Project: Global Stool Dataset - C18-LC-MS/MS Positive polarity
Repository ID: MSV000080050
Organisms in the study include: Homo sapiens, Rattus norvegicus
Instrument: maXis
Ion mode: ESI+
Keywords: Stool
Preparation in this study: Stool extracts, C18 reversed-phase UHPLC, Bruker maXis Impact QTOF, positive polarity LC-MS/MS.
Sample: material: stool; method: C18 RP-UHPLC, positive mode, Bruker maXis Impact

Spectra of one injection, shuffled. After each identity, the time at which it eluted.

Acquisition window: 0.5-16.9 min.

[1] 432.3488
{103.0542, 49} = C8H7+|{120.0814, 999} = C8H10N+|{121.0841, 104}|{131.0490, 40} = C9H7O+|{149.0591, 52} = C9H9O2+|{166.0866, 501} = C9H12NO2+|{167.0892, 50}
Interpretation: C27H45NO3, [M+H]+, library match (level 2). SMILES CCCCCCCCCCCCCCCCCC(=O)NC(Cc1ccccc1)C(=O)O The spectrum does not place double bonds or branches. tR 779 s.

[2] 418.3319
{103.0562, 42}|{120.0811, 999} = C8H10N+|{121.0654, 46} = C8H9O+|{121.0838, 135}|{131.0476, 43} = C9H7O+|{163.0755, 66} = C10H11O2+|{180.1023, 463} = C10H14NO2+|{181.1055, 41}
Interpretation: C26H44NO3+; most likely C26H43NO3 as [M+H]+. No structure assigned. Likely class: Carboxylic acids and derivatives. tR 779 s.
Possible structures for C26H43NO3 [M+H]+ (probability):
methyl (2S)-2-(hexadecanoylamino)-3-phenylpropanoate, CCCCCCCCCCCCCCCC(=O)NC(Cc1ccccc1)C(=O)OC (in silico), p=0.24
not listed, p=0.76

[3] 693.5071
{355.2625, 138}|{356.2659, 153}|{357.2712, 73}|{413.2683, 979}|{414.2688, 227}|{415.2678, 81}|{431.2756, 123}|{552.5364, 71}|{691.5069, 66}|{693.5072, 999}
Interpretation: Ion formula C42H70NaO6+; adduct and structure open. Another ion of the same compound would help confirm this. tR 827 s.

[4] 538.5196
{121.1030, 31}|{252.2686, 136} = C17H34N+|{253.2732, 52}|{256.2627, 34}|{264.2697, 999} = C18H34N+|{265.2725, 210}|{282.2809, 211} = C18H36NO+|{283.2868, 32}|{535.3259, 92}|{536.3250, 55}
Interpretation: Fragments are those of a ceramide. Mass fits Cer 18:1;O2/16:0, C34H67NO3, as [M+H]+. Double-bond positions are not determined. tR 922 s.

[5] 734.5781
{264.2690, 353} = C18H34N+|{265.2525, 225} = C18H33O+|{282.2796, 999} = C18H36NO+|{283.2815, 239}|{300.2889, 216} = C18H38NO2+|{536.5045, 342} = C34H66NO3+ (C6H14O7 lost)|{554.5143, 920} = C34H68NO4+ (C6H12O6 lost)|{555.5183, 539}|{572.5241, 478} = C34H70NO5+ (C6H10O5 lost)|{573.5278, 253} = C38H69O3+ (C2H11NO7 lost)
Interpretation: C40H80NO10+; most likely C40H79NO10 as [M+H]+. No structure assigned. Likely class: Sphingolipids. tR 812 s.
